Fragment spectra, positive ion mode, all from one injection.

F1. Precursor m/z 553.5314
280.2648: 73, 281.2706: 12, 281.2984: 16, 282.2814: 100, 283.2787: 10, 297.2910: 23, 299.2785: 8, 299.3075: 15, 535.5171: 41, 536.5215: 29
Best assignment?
Likely formula C34H68N2O3 ([M+H]+, ion C34H69N2O3+). Elutes at 478 s.
Assigned peaks: m/z 299.3075 C18H39N2O+ | m/z 297.2910 C18H37N2O+ | m/z 282.2814 C18H36NO+ | m/z 280.2648 C18H34NO+

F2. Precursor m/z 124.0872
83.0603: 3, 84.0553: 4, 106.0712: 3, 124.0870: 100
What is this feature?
Composition C6H10N3+; not identified further. Elutes at 484 s.
Assigned peaks: m/z 124.0870 C6H10N3+ precursor | m/z 84.0553 C3H6N3+ (loss of C3H4) | m/z 83.0603 C4H7N2+ (loss of C2H3N)

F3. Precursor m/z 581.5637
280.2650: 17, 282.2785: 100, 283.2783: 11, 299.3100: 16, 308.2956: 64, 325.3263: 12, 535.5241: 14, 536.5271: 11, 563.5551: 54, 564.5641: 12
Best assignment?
Likely formula C36H72N2O3 ([M+H]+, ion C36H73N2O3+). Likely class: Fatty Acyls. Elutes at 511 s.
Assigned peaks: m/z 563.5551 C36H71N2O2+ (loss of H2O) | m/z 535.5241 C34H67N2O2+ (loss of C2H6O) | m/z 308.2956 C20H38NO+ | m/z 282.2785 C18H36NO+ | m/z 280.2650 C18H34NO+
Chance of each structure for C36H72N2O3 [M+H]+: CCCCCCCCCCCCCCCC(=O)NCCNC(=O)CCCCCCCCCCC(O)CCCCCC (in silico) 12% | other 88%

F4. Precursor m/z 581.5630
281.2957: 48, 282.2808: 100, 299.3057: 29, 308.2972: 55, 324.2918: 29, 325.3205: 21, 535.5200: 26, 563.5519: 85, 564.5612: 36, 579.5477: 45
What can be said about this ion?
Likely formula C36H72N2O3 ([M+H]+, ion C36H73N2O3+). Elutes at 512 s.
Assigned peaks: m/z 563.5519 C36H71N2O2+ (loss of H2O) | m/z 535.5200 C34H67N2O2+ (loss of C2H6O) | m/z 325.3205 C20H41N2O+ | m/z 324.2918 C20H38NO2+ | m/z 308.2972 C20H38NO+ | m/z 299.3057 C18H39N2O+ | m/z 282.2808 C18H36NO+ | m/z 281.2957 C18H37N2+
Chance of each structure for C36H72N2O3 [M+H]+: CCCCCCCCCCCCCCCC(=O)NCCNC(=O)CCCCCCCCCCC(O)CCCCCC (in silico) 12% | other 88%

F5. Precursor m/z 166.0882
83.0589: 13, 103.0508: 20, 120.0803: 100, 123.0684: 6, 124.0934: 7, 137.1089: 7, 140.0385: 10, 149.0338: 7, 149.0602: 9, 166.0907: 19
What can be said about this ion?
Likely formula C9H11NO2 ([M+H]+, ion C9H12NO2+). Elutes at 513 s.
Assigned peaks: m/z 149.0602 C9H9O2+ (loss of NH3) | m/z 120.0803 C8H10N+ (loss of CH2O2)
Chance of each structure: Phenylalanine, NC(Cc1ccccc1)C(=O)O as [M+H]+ 13% | Cinnamic acid, O=C(O)C=Cc1ccccc1 as [M+NH4]+ 9% | other 78%

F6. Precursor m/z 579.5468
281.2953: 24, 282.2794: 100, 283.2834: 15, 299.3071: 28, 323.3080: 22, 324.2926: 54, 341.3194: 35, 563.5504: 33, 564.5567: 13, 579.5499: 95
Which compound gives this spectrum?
Likely formula C36H70N2O3 ([M+H]+, ion C36H71N2O3+). Elutes at 514 s.
Assigned peaks: m/z 579.5499 C36H71N2O3+ precursor | m/z 341.3194 C20H41N2O2+ | m/z 324.2926 C20H38NO2+ | m/z 323.3080 C20H39N2O+ | m/z 299.3071 C18H39N2O+ | m/z 282.2794 C18H36NO+ | m/z 281.2953 C18H37N2+
Chance of each structure for C36H70N2O3 [M+H]+: CCCCCCCCCCCCCCCC(=O)NCCN(C(C)=O)C(=O)CCCCCCCCCCCCCCC (in silico) 22% | other 78%

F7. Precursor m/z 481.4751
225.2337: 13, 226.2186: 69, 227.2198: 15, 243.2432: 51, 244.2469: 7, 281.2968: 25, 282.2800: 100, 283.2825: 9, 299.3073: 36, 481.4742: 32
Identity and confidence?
Likely formula C30H60N2O2 ([M+H]+, ion C30H61N2O2+). Elutes at 516 s.
Assigned peaks: m/z 481.4742 C30H61N2O2+ precursor | m/z 299.3073 C18H39N2O+ | m/z 282.2800 C18H36NO+ | m/z 281.2968 C18H37N2+ | m/z 243.2432 C14H31N2O+ | m/z 226.2186 C14H28NO+ | m/z 225.2337 C14H29N2+
Chance of each structure for C30H60N2O2 [M+H]+: CCCCCCCCCCCCCCCC(=O)NCCNC(=O)CCCCCCCCCCC (in silico) 18% | other 82%

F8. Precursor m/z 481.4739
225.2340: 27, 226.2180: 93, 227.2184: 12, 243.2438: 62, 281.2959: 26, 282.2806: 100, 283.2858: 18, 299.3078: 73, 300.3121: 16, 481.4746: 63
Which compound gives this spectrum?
Likely formula C30H60N2O2 ([M+H]+, ion C30H61N2O2+). Elutes at 517 s.
Assigned peaks: m/z 481.4746 C30H61N2O2+ precursor | m/z 299.3078 C18H39N2O+ | m/z 282.2806 C18H36NO+ | m/z 281.2959 C18H37N2+ | m/z 243.2438 C14H31N2O+ | m/z 226.2180 C14H28NO+ | m/z 225.2340 C14H29N2+
Chance of each structure for C30H60N2O2 [M+H]+: CCCCCCCCCCCCCCCC(=O)NCCNC(=O)CCCCCCCCCCC (in silico) 18% | other 82%

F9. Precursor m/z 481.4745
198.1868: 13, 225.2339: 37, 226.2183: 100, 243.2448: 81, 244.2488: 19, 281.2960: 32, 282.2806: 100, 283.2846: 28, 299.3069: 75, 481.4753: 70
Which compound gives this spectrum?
Likely formula C30H60N2O2 ([M+H]+, ion C30H61N2O2+). Elutes at 517 s.
Assigned peaks: m/z 481.4753 C30H61N2O2+ precursor | m/z 299.3069 C18H39N2O+ | m/z 282.2806 C18H36NO+ | m/z 281.2960 C18H37N2+ | m/z 243.2448 C14H31N2O+ | m/z 226.2183 C14H28NO+ | m/z 225.2339 C14H29N2+ | m/z 198.1868 C12H24NO+
Chance of each structure for C30H60N2O2 [M+H]+: CCCCCCCCCCCCCCCC(=O)NCCNC(=O)CCCCCCCCCCC (in silico) 18% | other 82%

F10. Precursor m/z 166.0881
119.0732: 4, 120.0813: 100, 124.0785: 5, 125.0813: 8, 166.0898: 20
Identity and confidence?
Likely formula C9H11NO2 ([M+H]+, ion C9H12NO2+). Elutes at 546 s.
Assigned peaks: m/z 120.0813 C8H10N+ (loss of CH2O2)
Chance of each structure for C9H11NO2 [M+H]+: Phenylalanine, NC(Cc1ccccc1)C(=O)O 13% | other 87%

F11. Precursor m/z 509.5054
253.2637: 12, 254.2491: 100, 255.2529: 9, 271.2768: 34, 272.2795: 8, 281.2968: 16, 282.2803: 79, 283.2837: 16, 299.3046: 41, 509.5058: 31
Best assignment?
Likely formula C32H64N2O2 ([M+H]+, ion C32H65N2O2+). Likely class: Fatty Acyls. Elutes at 556 s.
Assigned peaks: m/z 509.5058 C32H65N2O2+ precursor | m/z 299.3046 C18H39N2O+ | m/z 282.2803 C18H36NO+ | m/z 281.2968 C18H37N2+ | m/z 271.2768 C16H35N2O+ | m/z 254.2491 C16H32NO+ | m/z 253.2637 C16H33N2+
Chance of each structure for C32H64N2O2 [M+H]+: N-[2-(tetradecanoylamino)ethyl]hexadecanamide, CCCCCCCCCCCCCCCC(=O)NCCNC(=O)CCCCCCCCCCCCC 50% | other 50%

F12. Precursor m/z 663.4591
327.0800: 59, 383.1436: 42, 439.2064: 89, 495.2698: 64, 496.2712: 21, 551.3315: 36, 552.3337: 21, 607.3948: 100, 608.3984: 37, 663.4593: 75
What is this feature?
C42H63O4P, [M+H]+: Tris(2,4-di-tert-butylphenyl)phosphate or an isomer (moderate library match). CC(C)(C)c1ccc(OP(=O)(Oc2ccc(C(C)(C)C)cc2C(C)(C)C)Oc2ccc(C(C)(C)C)cc2C(C)(C)C)c(C(C)(C)C)c1. Elutes at 572 s.
Assigned peaks: m/z 663.4593 C42H64O4P+ precursor | m/z 607.3948 C38H56O4P+ (loss of C4H8) | m/z 551.3315 C34H48O4P+ | m/z 495.2698 C30H40O4P+ | m/z 439.2064 C26H32O4P+ | m/z 383.1436 C22H24O4P+

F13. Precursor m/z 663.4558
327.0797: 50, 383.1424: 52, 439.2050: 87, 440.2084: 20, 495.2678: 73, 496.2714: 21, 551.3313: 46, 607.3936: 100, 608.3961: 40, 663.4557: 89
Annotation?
[M+H]+, C42H63O4P, CC(C)(C)c1ccc(OP(=O)(Oc2ccc(C(C)(C)C)cc2C(C)(C)C)Oc2ccc(C(C)(C)C)cc2C(C)(C)C)c(C(C)(C)C)c1, Tris(2,4-di-tert-butylphenyl)phosphate [level 2] Regioisomers cannot be ruled out by MS2. Elutes at 574 s.
Assigned peaks: m/z 663.4557 C42H64O4P+ precursor | m/z 607.3936 C38H56O4P+ (loss of C4H8) | m/z 551.3313 C34H48O4P+ | m/z 495.2678 C30H40O4P+ | m/z 439.2050 C26H32O4P+ | m/z 383.1424 C22H24O4P+

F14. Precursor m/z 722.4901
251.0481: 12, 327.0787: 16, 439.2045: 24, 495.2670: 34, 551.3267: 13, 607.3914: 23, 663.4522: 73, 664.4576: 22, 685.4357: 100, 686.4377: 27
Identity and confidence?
Unknown. Elutes at 575 s.

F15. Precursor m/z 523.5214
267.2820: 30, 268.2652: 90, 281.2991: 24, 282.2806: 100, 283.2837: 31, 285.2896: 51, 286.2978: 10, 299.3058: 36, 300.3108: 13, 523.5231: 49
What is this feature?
Likely formula C33H66N2O2 ([M+H]+, ion C33H67N2O2+). Elutes at 583 s.
Assigned peaks: m/z 523.5231 C33H67N2O2+ precursor | m/z 299.3058 C18H39N2O+ | m/z 285.2896 C17H37N2O+ | m/z 282.2806 C18H36NO+ | m/z 268.2652 C17H34NO+ | m/z 267.2820 C17H35N2+
Chance of each structure for C33H66N2O2 [M+H]+: N-[(hexadecanoylamino)methyl]hexadecanamide, CCCCCCCCCCCCCCCC(=O)NCNC(=O)CCCCCCCCCCCCCCC 11% | CCCCCCCCCCCCCCCC(=O)NCCNC(=O)CCCCCCCCCCCCCC (in silico) 7% | N-[3-(pentadecanoylamino)propyl]pentadecanamide, CCCCCCCCCCCCCCC(=O)NCCCNC(=O)CCCCCCCCCCCCCC 4% | other 78%

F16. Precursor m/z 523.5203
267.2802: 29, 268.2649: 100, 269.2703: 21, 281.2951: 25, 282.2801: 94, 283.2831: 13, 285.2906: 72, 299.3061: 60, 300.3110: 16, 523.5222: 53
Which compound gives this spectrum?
Likely formula C33H66N2O2 ([M+H]+, ion C33H67N2O2+). Elutes at 584 s.
Assigned peaks: m/z 523.5222 C33H67N2O2+ precursor | m/z 299.3061 C18H39N2O+ | m/z 285.2906 C17H37N2O+ | m/z 282.2801 C18H36NO+ | m/z 281.2951 C18H37N2+ | m/z 268.2649 C17H34NO+ | m/z 267.2802 C17H35N2+
Chance of each structure for C33H66N2O2 [M+H]+: N-[(hexadecanoylamino)methyl]hexadecanamide, CCCCCCCCCCCCCCCC(=O)NCNC(=O)CCCCCCCCCCCCCCC 11% | CCCCCCCCCCCCCCCC(=O)NCCNC(=O)CCCCCCCCCCCCCC (in silico) 7% | N-[3-(pentadecanoylamino)propyl]pentadecanamide, CCCCCCCCCCCCCCC(=O)NCCCNC(=O)CCCCCCCCCCCCCC 4% | other 78%

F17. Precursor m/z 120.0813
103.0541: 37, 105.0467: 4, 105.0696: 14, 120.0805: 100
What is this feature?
Composition C8H10N+; not identified further. May be an in-source fragment. Elutes at 590 s.
Assigned peaks: m/z 120.0805 C8H10N+ precursor | m/z 103.0541 C8H7+ (loss of NH3)

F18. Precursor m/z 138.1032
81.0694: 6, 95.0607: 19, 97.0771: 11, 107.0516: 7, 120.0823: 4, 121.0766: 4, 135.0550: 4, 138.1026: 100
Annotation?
Composition C7H12N3+; not identified further. Elutes at 596 s.
Assigned peaks: m/z 138.1026 C7H12N3+ precursor | m/z 121.0766 C7H9N2+ (loss of NH3) | m/z 97.0771 C5H9N2+ (loss of C2H3N) | m/z 95.0607 C5H7N2+ (loss of C2H5N) | m/z 81.0694 C6H9+ (loss of CH3N3)

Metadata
Species named by the depositors: Homo sapiens
Acquired on: maXis
Study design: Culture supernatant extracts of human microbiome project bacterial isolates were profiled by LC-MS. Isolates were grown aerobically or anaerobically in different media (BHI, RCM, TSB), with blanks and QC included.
Sample: extract: SPE, 100% methanol elution; strain: Lactobacillus crispatus EX533959VC07; material: culture supernatant; medium: brain heart infusion broth; setting: aerobic; method: C18 reverse phase, positive ESI, maXis Impact HD
Title: HMP cultures full set
